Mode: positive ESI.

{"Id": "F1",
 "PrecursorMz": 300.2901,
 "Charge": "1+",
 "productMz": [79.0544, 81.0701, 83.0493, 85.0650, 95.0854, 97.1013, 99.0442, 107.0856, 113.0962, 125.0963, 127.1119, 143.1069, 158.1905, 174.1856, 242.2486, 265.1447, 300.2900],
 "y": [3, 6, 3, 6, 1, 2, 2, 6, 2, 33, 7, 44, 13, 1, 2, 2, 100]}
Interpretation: Composition C18H38NO2+; not identified further. Possibly formed in the source. It comes off at 400 s.
Peak formulas, by exact mass: 300.2900: precursor | 158.1905: C10H24N+ | 143.1069: C8H15O2+ | 127.1119: C8H15O+ | 125.0963: C8H13O+ | 113.0962: C7H13O+ | 107.0856: C8H11+ | 85.0650: C5H9O+ | 83.0493: C5H7O+ | 81.0701: C6H9+ | 79.0544: C6H7+

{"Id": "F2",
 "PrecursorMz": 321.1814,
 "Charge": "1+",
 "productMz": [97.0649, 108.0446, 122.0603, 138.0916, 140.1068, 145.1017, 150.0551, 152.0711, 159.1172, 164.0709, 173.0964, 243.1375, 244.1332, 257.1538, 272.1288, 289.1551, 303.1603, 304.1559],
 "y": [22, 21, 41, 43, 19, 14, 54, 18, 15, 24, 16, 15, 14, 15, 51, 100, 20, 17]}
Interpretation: Composition C17H25N2O4+; not identified further. It comes off at 408 s.
Peak formulas, by exact mass: 289.1551: C16H21N2O3+ (CH4O lost) | 272.1288: C16H18NO3+ (CH7NO lost) | 244.1332: C15H18NO2+ (C2H7NO2 lost) | 243.1375: C16H19O2+ (CH6N2O2 lost) | 173.0964: C12H13O+ | 164.0709: C9H10NO2+ | 159.1172: C12H15+ | 152.0711: C8H10NO2+ | 150.0551: C8H8NO2+ | 145.1017: C11H13+ | 140.1068: C8H14NO+ | 138.0916: C8H12NO+ | 122.0603: C7H8NO+ | 108.0446: C6H6NO+ | 97.0649: C6H9O+

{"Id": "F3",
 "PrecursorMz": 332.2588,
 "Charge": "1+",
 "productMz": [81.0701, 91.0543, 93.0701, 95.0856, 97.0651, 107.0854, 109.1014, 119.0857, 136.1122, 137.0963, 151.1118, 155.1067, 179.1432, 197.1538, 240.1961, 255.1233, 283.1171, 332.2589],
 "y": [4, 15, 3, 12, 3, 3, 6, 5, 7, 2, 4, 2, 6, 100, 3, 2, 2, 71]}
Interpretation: Composition C21H34NO2+; not identified further. It comes off at 451 s.
Peak formulas, by exact mass: 332.2589: precursor | 197.1538: C12H21O2+ | 179.1432: C12H19O+ | 151.1118: C10H15O+ | 136.1122: C9H14N+ | 119.0857: C9H11+ | 109.1014: C8H13+ | 95.0856: C7H11+ | 91.0543: C7H7+

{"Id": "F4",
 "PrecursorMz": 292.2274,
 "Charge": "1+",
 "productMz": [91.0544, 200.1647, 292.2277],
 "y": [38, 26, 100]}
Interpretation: Ion C18H30NO2+, likely [M]+ of C18H30NO2; structure open. Likely class: Benzene and substituted derivatives. It comes off at 382 s.
Candidates for C18H30NO2 [M]+, with the chance of each: C[N+](C)(CCCCCCCCC(=O)O)Cc1ccccc1 (in silico): 0.13 | not listed: 0.87
Peak formulas, by exact mass: 292.2277: precursor | 200.1647: C11H22NO2+ (C7H8 lost) | 91.0544: C7H7+

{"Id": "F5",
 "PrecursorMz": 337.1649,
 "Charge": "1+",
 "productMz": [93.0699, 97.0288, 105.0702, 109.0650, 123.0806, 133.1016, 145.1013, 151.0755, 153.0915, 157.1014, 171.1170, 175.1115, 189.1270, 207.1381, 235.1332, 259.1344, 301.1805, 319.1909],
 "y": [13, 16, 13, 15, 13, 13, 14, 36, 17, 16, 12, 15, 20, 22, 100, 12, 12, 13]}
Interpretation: Composition C18H25O6+; not identified further. It comes off at 469 s.
Peak formulas, by exact mass: 235.1332: C14H19O3+ | 207.1381: C13H19O2+ | 189.1270: C13H17O+ | 175.1115: C12H15O+ | 171.1170: C13H15+ | 157.1014: C12H13+ | 153.0915: C9H13O2+ | 151.0755: C9H11O2+ | 145.1013: C11H13+ | 133.1016: C10H13+ | 123.0806: C8H11O+ | 109.0650: C7H9O+ | 105.0702: C8H9+ | 97.0288: C5H5O2+ | 93.0699: C7H9+

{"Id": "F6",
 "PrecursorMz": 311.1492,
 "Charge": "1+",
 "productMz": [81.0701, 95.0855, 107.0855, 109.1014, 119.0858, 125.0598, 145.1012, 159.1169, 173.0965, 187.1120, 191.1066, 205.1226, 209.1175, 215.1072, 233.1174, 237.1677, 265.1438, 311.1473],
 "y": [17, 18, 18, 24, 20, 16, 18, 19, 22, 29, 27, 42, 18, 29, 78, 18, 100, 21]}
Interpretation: Ion C16H23O6+, likely [M+H]+ of C16H22O6; structure open. It comes off at 393 s.
Peak formulas, by exact mass: 311.1473: precursor | 265.1438: C15H21O4+ (CH2O2 lost) | 233.1174: C14H17O3+ (C2H6O3 lost) | 215.1072: C14H15O2+ (C2H8O4 lost) | 209.1175: C12H17O3+ | 205.1226: C13H17O2+ | 191.1066: C12H15O2+ | 187.1120: C13H15O+ | 173.0965: C12H13O+ | 159.1169: C12H15+ | 145.1012: C11H13+ | 125.0598: C7H9O2+ | 119.0858: C9H11+ | 109.1014: C8H13+ | 107.0855: C8H11+ | 95.0855: C7H11+ | 81.0701: C6H9+

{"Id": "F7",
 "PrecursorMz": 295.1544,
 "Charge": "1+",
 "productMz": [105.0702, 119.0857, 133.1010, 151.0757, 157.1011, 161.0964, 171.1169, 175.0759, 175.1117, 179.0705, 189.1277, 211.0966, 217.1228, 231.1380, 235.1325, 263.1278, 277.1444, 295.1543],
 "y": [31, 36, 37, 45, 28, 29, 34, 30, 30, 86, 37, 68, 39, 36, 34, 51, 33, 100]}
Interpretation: Ion C16H23O5+, likely [M+H]+ of C16H22O5; structure open. It comes off at 420 s.
Peak formulas, by exact mass: 295.1543: precursor | 277.1444: C16H21O4+ (H2O lost) | 263.1278: C15H19O4+ (CH4O lost) | 235.1325: C14H19O3+ (C2H4O2 lost) | 231.1380: C15H19O2+ (CH2O2 + H2O lost) | 217.1228: C14H17O2+ (C2H6O3 lost) | 211.0966: C11H15O4+ (C5H8O lost) | 189.1277: C13H17O+ | 179.0705: C10H11O3+ | 175.1117: C12H15O+ | 175.0759: C11H11O2+ | 171.1169: C13H15+ | 161.0964: C11H13O+ | 157.1011: C12H13+ | 151.0757: C9H11O2+ | 133.1010: C10H13+ | 119.0857: C9H11+ | 105.0702: C8H9+

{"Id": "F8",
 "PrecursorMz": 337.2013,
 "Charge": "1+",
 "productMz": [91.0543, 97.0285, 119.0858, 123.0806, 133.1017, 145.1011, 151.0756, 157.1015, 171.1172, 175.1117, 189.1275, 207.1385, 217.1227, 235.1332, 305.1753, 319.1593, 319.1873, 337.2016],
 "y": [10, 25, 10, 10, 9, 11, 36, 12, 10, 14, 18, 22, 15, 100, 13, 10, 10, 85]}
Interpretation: Composition C19H29O5+; not identified further. It comes off at 446 s.
Peak formulas, by exact mass: 337.2016: precursor | 305.1753: C18H25O4+ (CH4O lost) | 235.1332: C14H19O3+ | 217.1227: C14H17O2+ | 207.1385: C13H19O2+ | 189.1275: C13H17O+ | 175.1117: C12H15O+ | 171.1172: C13H15+ | 157.1015: C12H13+ | 151.0756: C9H11O2+ | 145.1011: C11H13+ | 133.1017: C10H13+ | 123.0806: C8H11O+ | 119.0858: C9H11+ | 97.0285: C5H5O2+ | 91.0543: C7H7+

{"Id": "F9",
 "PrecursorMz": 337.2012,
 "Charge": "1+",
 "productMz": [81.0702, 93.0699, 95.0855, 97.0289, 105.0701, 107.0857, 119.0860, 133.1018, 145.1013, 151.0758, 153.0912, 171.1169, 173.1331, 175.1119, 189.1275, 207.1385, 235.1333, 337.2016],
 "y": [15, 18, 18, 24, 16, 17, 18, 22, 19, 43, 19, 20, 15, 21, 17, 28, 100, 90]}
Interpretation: Composition C19H29O5+; not identified further. It comes off at 467 s.
Peak formulas, by exact mass: 337.2016: precursor | 235.1333: C14H19O3+ | 207.1385: C13H19O2+ | 189.1275: C13H17O+ | 175.1119: C12H15O+ | 173.1331: C13H17+ | 171.1169: C13H15+ | 153.0912: C9H13O2+ | 151.0758: C9H11O2+ | 145.1013: C11H13+ | 133.1018: C10H13+ | 119.0860: C9H11+ | 107.0857: C8H11+ | 105.0701: C8H9+ | 97.0289: C5H5O2+ | 95.0855: C7H11+ | 93.0699: C7H9+ | 81.0702: C6H9+

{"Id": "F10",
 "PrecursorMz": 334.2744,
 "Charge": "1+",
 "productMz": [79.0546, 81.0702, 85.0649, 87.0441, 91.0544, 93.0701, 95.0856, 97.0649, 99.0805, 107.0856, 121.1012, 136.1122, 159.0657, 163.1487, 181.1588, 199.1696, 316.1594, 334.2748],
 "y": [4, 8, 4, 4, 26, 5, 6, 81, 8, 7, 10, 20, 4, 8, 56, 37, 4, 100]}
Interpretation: Composition C21H36NO2+; not identified further. It comes off at 428 s.
Peak formulas, by exact mass: 334.2748: precursor | 199.1696: C12H23O2+ | 181.1588: C12H21O+ | 163.1487: C12H19+ | 136.1122: C9H14N+ | 121.1012: C9H13+ | 107.0856: C8H11+ | 99.0805: C6H11O+ | 97.0649: C6H9O+ | 95.0856: C7H11+ | 93.0701: C7H9+ | 91.0544: C7H7+ | 87.0441: C4H7O2+ | 85.0649: C5H9O+ | 81.0702: C6H9+ | 79.0546: C6H7+

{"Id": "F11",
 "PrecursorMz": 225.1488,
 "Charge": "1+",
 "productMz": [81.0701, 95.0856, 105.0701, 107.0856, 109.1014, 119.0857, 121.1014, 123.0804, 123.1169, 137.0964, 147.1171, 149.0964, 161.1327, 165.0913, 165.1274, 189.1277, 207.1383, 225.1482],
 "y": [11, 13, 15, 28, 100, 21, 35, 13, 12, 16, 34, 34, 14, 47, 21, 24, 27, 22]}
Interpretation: Ion C13H21O3+, likely [M+H]+ of C13H20O3; structure open. It comes off at 426 s.
Peak formulas, by exact mass: 225.1482: precursor | 207.1383: C13H19O2+ (H2O lost) | 189.1277: C13H17O+ (2 H2O lost) | 165.1274: C11H17O+ (C2H4O2 lost) | 165.0913: C10H13O2+ (C3H8O lost) | 161.1327: C12H17+ (CH2O2 + H2O lost) | 149.0964: C10H13O+ (C3H8O2 lost) | 147.1171: C11H15+ (C2H6O3 lost) | 137.0964: C9H13O+ (C4H8O2 lost) | 123.1169: C9H15+ | 123.0804: C8H11O+ | 121.1014: C9H13+ | 119.0857: C9H11+ | 109.1014: C8H13+ | 107.0856: C8H11+ | 105.0701: C8H9+ | 95.0856: C7H11+ | 81.0701: C6H9+

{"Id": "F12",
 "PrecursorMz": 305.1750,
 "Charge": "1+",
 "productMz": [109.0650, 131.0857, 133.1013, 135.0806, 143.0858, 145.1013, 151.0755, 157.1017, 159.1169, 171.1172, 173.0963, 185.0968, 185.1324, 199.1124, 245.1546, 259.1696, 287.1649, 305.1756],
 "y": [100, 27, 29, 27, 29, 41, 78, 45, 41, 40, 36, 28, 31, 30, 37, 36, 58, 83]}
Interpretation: Composition C18H25O4+; not identified further. It comes off at 437 s.
Peak formulas, by exact mass: 305.1756: precursor | 287.1649: C18H23O3+ (H2O lost) | 259.1696: C17H23O2+ (CH2O2 lost) | 245.1546: C16H21O2+ (C2H4O2 lost) | 199.1124: C14H15O+ | 185.1324: C14H17+ | 185.0968: C13H13O+ | 173.0963: C12H13O+ | 171.1172: C13H15+ | 159.1169: C12H15+ | 157.1017: C12H13+ | 151.0755: C9H11O2+ | 145.1013: C11H13+ | 143.0858: C11H11+ | 135.0806: C9H11O+ | 133.1013: C10H13+ | 131.0857: C10H11+ | 109.0650: C7H9O+

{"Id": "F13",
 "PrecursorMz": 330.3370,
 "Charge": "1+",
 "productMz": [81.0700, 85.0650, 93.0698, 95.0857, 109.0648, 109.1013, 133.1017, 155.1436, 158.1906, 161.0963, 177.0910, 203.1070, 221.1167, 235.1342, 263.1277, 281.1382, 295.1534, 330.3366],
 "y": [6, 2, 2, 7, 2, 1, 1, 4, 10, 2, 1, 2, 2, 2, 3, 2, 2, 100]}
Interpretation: Composition C20H44NO2+; not identified further. It comes off at 459 s.
Peak formulas, by exact mass: 330.3366: precursor | 158.1906: C10H24N+ | 155.1436: C10H19O+ | 109.1013: C8H13+ | 95.0857: C7H11+ | 93.0698: C7H9+ | 85.0650: C5H9O+ | 81.0700: C6H9+

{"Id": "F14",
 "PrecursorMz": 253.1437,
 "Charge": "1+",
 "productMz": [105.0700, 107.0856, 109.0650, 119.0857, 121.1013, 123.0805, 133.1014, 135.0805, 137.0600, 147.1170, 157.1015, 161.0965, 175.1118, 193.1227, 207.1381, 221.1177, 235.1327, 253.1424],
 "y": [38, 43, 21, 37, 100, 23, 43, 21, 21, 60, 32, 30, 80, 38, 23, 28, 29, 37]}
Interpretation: Composition C14H21O4+; not identified further. It comes off at 455 s.
Peak formulas, by exact mass: 253.1424: precursor | 235.1327: C14H19O3+ (H2O lost) | 221.1177: C13H17O3+ (CH4O lost) | 207.1381: C13H19O2+ (CH2O2 lost) | 193.1227: C12H17O2+ (C2H4O2 lost) | 175.1118: C12H15O+ (C2H6O3 lost) | 161.0965: C11H13O+ (C3H8O3 lost) | 157.1015: C12H13+ (C2H8O4 lost) | 147.1170: C11H15+ | 137.0600: C8H9O2+ | 135.0805: C9H11O+ | 133.1014: C10H13+ | 123.0805: C8H11O+ | 121.1013: C9H13+ | 119.0857: C9H11+ | 109.0650: C7H9O+ | 107.0856: C8H11+ | 105.0700: C8H9+

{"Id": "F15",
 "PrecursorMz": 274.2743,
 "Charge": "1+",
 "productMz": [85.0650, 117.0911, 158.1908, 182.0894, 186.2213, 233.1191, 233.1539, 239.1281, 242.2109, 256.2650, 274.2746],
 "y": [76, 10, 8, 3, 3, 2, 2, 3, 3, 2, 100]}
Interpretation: Composition C16H36NO2+; not identified further. It comes off at 446 s.
Peak formulas, by exact mass: 274.2746: precursor | 158.1908: C10H24N+ | 117.0911: C6H13O2+ | 85.0650: C5H9O+

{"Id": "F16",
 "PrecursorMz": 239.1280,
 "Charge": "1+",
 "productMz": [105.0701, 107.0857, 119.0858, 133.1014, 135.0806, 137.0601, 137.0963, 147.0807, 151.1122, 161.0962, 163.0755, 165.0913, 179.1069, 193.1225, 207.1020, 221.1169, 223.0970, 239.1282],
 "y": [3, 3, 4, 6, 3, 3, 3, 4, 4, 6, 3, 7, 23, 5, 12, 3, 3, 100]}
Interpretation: Ion C13H19O4+, likely [M+H]+ of C13H18O4; structure open. It comes off at 475 s.
Peak formulas, by exact mass: 239.1282: precursor | 223.0970: C12H15O4+ (CH4 lost) | 221.1169: C13H17O3+ (H2O lost) | 207.1020: C12H15O3+ (CH4O lost) | 193.1225: C12H17O2+ (CH2O2 lost) | 179.1069: C11H15O2+ (C2H4O2 lost) | 165.0913: C10H13O2+ (C3H6O2 lost) | 163.0755: C10H11O2+ (C3H8O2 lost) | 161.0962: C11H13O+ (C2H6O3 lost) | 151.1122: C10H15O+ (C3H4O3 lost) | 147.0807: C10H11O+ (C3H8O3 lost) | 137.0963: C9H13O+ | 137.0601: C8H9O2+ | 135.0806: C9H11O+ | 133.1014: C10H13+ | 119.0858: C9H11+ | 107.0857: C8H11+ | 105.0701: C8H9+

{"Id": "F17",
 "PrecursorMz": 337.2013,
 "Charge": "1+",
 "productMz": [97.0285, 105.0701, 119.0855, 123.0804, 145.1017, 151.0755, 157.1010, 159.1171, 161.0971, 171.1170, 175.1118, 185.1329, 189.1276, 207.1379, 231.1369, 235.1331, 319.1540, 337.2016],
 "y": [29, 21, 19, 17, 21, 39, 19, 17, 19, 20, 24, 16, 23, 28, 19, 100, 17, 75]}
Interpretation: Composition C19H29O5+; not identified further. It comes off at 434 s.
Peak formulas, by exact mass: 337.2016: precursor | 235.1331: C14H19O3+ | 207.1379: C13H19O2+ | 189.1276: C13H17O+ | 185.1329: C14H17+ | 175.1118: C12H15O+ | 171.1170: C13H15+ | 161.0971: C11H13O+ | 159.1171: C12H15+ | 157.1010: C12H13+ | 151.0755: C9H11O2+ | 145.1017: C11H13+ | 123.0804: C8H11O+ | 119.0855: C9H11+ | 105.0701: C8H9+ | 97.0285: C5H5O2+

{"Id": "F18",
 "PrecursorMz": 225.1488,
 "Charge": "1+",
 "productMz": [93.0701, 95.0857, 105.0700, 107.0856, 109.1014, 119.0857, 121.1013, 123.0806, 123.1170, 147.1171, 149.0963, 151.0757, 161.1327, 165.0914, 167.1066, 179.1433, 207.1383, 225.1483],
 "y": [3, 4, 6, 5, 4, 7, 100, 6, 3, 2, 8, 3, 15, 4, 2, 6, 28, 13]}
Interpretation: Ion C13H21O3+, likely [M+H]+ of C13H20O3; structure open. It comes off at 395 s.
Peak formulas, by exact mass: 225.1483: precursor | 207.1383: C13H19O2+ (H2O lost) | 179.1433: C12H19O+ (CH2O2 lost) | 161.1327: C12H17+ (CH2O2 + H2O lost) | 149.0963: C10H13O+ (C3H8O2 lost) | 123.0806: C8H11O+ | 121.1013: C9H13+ | 119.0857: C9H11+ | 109.1014: C8H13+ | 107.0856: C8H11+ | 105.0700: C8H9+

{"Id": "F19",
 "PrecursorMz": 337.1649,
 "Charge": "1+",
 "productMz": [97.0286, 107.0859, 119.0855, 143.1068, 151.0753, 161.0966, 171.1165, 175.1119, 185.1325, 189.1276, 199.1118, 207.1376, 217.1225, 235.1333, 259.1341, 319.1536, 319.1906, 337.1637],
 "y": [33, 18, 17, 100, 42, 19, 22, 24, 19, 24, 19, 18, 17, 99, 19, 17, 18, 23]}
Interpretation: Composition C18H25O6+; not identified further. It comes off at 439 s.
Peak formulas, by exact mass: 337.1637: precursor | 319.1536: C18H23O5+ (H2O lost) | 259.1341: C16H19O3+ (C2H6O3 lost) | 235.1333: C14H19O3+ | 217.1225: C14H17O2+ | 207.1376: C13H19O2+ | 199.1118: C14H15O+ | 189.1276: C13H17O+ | 185.1325: C14H17+ | 175.1119: C12H15O+ | 171.1165: C13H15+ | 161.0966: C11H13O+ | 151.0753: C9H11O2+ | 143.1068: C8H15O2+ | 119.0855: C9H11+ | 107.0859: C8H11+ | 97.0286: C5H5O2+

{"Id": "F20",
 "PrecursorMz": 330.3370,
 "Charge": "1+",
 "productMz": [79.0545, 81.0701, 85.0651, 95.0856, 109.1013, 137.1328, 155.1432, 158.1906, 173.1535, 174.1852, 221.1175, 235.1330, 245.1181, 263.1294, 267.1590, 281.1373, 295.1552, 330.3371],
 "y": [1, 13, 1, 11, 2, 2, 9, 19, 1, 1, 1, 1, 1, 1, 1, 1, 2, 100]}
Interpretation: Composition C20H44NO2+; not identified further. It comes off at 453 s.
Peak formulas, by exact mass: 330.3371: precursor | 174.1852: C10H24NO+ | 173.1535: C10H21O2+ | 158.1906: C10H24N+ | 155.1432: C10H19O+ | 137.1328: C10H17+ | 109.1013: C8H13+ | 95.0856: C7H11+ | 85.0651: C5H9O+ | 81.0701: C6H9+ | 79.0545: C6H7+

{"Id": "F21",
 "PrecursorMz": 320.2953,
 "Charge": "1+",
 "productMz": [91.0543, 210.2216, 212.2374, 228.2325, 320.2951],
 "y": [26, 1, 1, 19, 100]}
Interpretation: Composition C21H38NO+; not identified further. Likely class: Benzene and substituted derivatives. It comes off at 462 s.
Candidates for C21H38NO [M]+, with the chance of each: benzyl-(2-hydroxydodecyl)-dimethylazanium, CCCCCCCCCCC(O)C[N+](C)(C)Cc1ccccc1: 0.18 | benzyl-(12-hydroxydodecyl)-dimethylazanium, C[N+](C)(CCCCCCCCCCCCO)Cc1ccccc1: 0.12 | benzyl-(11-hydroxydodecyl)-dimethylazanium, CC(O)CCCCCCCCCC[N+](C)(C)Cc1ccccc1: 0.05 | not listed: 0.65
Peak formulas, by exact mass: 320.2951: precursor | 228.2325: C14H30NO+ (C7H8 lost) | 91.0543: C7H7+

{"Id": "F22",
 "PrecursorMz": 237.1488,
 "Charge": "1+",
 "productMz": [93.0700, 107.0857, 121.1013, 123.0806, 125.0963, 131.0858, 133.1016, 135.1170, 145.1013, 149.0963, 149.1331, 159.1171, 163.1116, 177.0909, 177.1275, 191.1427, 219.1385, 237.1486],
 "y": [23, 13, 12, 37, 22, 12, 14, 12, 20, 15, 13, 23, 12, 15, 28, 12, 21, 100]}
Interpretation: Ion C14H21O3+, likely [M+H]+ of C14H20O3; structure open. It comes off at 454 s.
Peak formulas, by exact mass: 237.1486: precursor | 219.1385: C14H19O2+ (H2O lost) | 191.1427: C13H19O+ (CH2O2 lost) | 177.1275: C12H17O+ (C2H4O2 lost) | 177.0909: C11H13O2+ (C3H8O lost) | 163.1116: C11H15O+ (C3H6O2 lost) | 159.1171: C12H15+ (C2H6O3 lost) | 149.1331: C11H17+ (C3H4O3 lost) | 149.0963: C10H13O+ (C4H8O2 lost) | 145.1013: C11H13+ (C3H8O3 lost) | 135.1170: C10H15+ | 133.1016: C10H13+ | 131.0858: C10H11+ | 125.0963: C8H13O+ | 123.0806: C8H11O+ | 121.1013: C9H13+ | 107.0857: C8H11+ | 93.0700: C7H9+

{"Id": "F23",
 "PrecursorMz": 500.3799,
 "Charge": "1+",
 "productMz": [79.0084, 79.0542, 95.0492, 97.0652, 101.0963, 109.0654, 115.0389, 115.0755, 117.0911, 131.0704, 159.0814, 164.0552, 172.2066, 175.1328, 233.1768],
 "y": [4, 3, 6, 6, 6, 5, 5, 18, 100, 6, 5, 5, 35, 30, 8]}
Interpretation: Composition C24H54NO9+; not identified further. It comes off at 460 s.
Peak formulas, by exact mass: 175.1328: C9H19O3+ | 172.2066: C11H26N+ | 164.0552: C5H10NO5+ | 159.0814: C11H11O+ | 131.0704: C6H11O3+ | 117.0911: C6H13O2+ | 115.0755: C6H11O2+ | 115.0389: C5H7O3+ | 109.0654: C7H9O+ | 101.0963: C6H13O+ | 97.0652: C6H9O+ | 95.0492: C6H7O+

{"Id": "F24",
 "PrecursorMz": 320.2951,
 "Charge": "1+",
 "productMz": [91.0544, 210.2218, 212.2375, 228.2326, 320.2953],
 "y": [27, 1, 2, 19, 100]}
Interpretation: Composition C21H38NO+; not identified further. Likely class: Benzene and substituted derivatives. It comes off at 468 s.
Candidates for C21H38NO [M]+, with the chance of each: benzyl-(2-hydroxydodecyl)-dimethylazanium, CCCCCCCCCCC(O)C[N+](C)(C)Cc1ccccc1: 0.18 | benzyl-(12-hydroxydodecyl)-dimethylazanium, C[N+](C)(CCCCCCCCCCCCO)Cc1ccccc1: 0.12 | benzyl-(11-hydroxydodecyl)-dimethylazanium, CC(O)CCCCCCCCCC[N+](C)(C)Cc1ccccc1: 0.05 | not listed: 0.65
Peak formulas, by exact mass: 320.2953: precursor | 228.2326: C14H30NO+ (C7H8 lost) | 212.2375: C14H30N+ | 210.2218: C14H28N+ | 91.0544: C7H7+

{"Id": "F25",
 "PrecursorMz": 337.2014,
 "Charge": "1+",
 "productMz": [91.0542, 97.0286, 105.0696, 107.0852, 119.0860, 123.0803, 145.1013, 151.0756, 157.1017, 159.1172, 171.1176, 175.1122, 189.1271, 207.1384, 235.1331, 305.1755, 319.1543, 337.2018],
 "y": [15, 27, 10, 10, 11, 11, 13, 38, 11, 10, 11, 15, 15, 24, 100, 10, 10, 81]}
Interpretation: Composition C19H29O5+; not identified further. It comes off at 428 s.
Peak formulas, by exact mass: 337.2018: precursor | 305.1755: C18H25O4+ (CH4O lost) | 235.1331: C14H19O3+ | 207.1384: C13H19O2+ | 189.1271: C13H17O+ | 175.1122: C12H15O+ | 171.1176: C13H15+ | 159.1172: C12H15+ | 157.1017: C12H13+ | 151.0756: C9H11O2+ | 145.1013: C11H13+ | 123.0803: C8H11O+ | 119.0860: C9H11+ | 107.0852: C8H11+ | 105.0696: C8H9+ | 97.0286: C5H5O2+ | 91.0542: C7H7+

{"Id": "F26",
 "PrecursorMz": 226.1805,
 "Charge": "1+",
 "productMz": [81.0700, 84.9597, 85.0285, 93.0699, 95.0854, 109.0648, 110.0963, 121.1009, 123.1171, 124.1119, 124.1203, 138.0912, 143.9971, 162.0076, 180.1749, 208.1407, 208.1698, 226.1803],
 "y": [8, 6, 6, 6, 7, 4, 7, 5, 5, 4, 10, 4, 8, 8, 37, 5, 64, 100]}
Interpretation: Ion C13H24NO2+, likely [M+H]+ of C13H23NO2; structure open. It comes off at 449 s.
Peak formulas, by exact mass: 226.1803: precursor | 208.1698: C13H22NO+ (H2O lost) | 180.1749: C12H22N+ (CH2O2 lost) | 138.0912: C8H12NO+ (C5H12O lost) | 124.1119: C8H14N+ | 123.1171: C9H15+ | 121.1009: C9H13+ | 110.0963: C7H12N+ | 109.0648: C7H9O+ | 95.0854: C7H11+ | 93.0699: C7H9+ | 85.0285: C4H5O2+ | 81.0700: C6H9+

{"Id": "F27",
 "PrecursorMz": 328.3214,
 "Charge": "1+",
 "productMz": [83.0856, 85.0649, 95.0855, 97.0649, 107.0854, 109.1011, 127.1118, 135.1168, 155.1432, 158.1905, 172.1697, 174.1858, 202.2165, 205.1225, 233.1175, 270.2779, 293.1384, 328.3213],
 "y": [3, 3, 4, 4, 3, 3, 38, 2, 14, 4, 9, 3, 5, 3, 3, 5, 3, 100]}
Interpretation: Composition C20H42NO2+; not identified further. It comes off at 453 s.
Peak formulas, by exact mass: 328.3213: precursor | 202.2165: C12H28NO+ | 174.1858: C10H24NO+ | 172.1697: C10H22NO+ | 158.1905: C10H24N+ | 155.1432: C10H19O+ | 135.1168: C10H15+ | 127.1118: C8H15O+ | 109.1011: C8H13+ | 107.0854: C8H11+ | 97.0649: C6H9O+ | 95.0855: C7H11+ | 85.0649: C5H9O+ | 83.0856: C6H11+

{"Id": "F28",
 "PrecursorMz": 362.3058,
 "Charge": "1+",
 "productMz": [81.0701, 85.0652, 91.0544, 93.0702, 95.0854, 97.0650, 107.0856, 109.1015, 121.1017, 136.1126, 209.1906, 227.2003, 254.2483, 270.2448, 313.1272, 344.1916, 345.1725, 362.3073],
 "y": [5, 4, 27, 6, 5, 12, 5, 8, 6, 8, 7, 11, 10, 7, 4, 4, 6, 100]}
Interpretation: Composition C23H40NO2+; not identified further. It comes off at 444 s.
Peak formulas, by exact mass: 362.3073: precursor | 254.2483: C16H32NO+ | 227.2003: C14H27O2+ | 209.1906: C14H25O+ | 136.1126: C9H14N+ | 121.1017: C9H13+ | 109.1015: C8H13+ | 107.0856: C8H11+ | 97.0650: C6H9O+ | 95.0854: C7H11+ | 93.0702: C7H9+ | 91.0544: C7H7+ | 85.0652: C5H9O+ | 81.0701: C6H9+

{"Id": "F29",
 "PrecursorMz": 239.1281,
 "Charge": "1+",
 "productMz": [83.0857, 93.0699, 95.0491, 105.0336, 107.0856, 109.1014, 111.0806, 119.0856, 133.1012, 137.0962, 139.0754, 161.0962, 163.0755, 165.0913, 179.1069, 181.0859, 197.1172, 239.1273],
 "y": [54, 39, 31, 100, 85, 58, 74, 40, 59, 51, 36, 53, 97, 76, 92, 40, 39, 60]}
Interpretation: Ion C13H19O4+, likely [M+H]+ of C13H18O4; structure open. Likely class: Benzene and substituted derivatives. It comes off at 443 s.
Peak formulas, by exact mass: 239.1273: precursor | 197.1172: C11H17O3+ (C2H2O lost) | 181.0859: C10H13O3+ (C3H6O lost) | 179.1069: C11H15O2+ (C2H4O2 lost) | 165.0913: C10H13O2+ (C3H6O2 lost) | 163.0755: C10H11O2+ (C3H8O2 lost) | 161.0962: C11H13O+ (C2H6O3 lost) | 139.0754: C8H11O2+ | 137.0962: C9H13O+ | 133.1012: C10H13+ | 119.0856: C9H11+ | 111.0806: C7H11O+ | 109.1014: C8H13+ | 107.0856: C8H11+ | 105.0336: C7H5O+ | 95.0491: C6H7O+ | 93.0699: C7H9+ | 83.0857: C6H11+

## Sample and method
Source given for the study: environmental samples
Mass spectrometer: Q Exactive
Study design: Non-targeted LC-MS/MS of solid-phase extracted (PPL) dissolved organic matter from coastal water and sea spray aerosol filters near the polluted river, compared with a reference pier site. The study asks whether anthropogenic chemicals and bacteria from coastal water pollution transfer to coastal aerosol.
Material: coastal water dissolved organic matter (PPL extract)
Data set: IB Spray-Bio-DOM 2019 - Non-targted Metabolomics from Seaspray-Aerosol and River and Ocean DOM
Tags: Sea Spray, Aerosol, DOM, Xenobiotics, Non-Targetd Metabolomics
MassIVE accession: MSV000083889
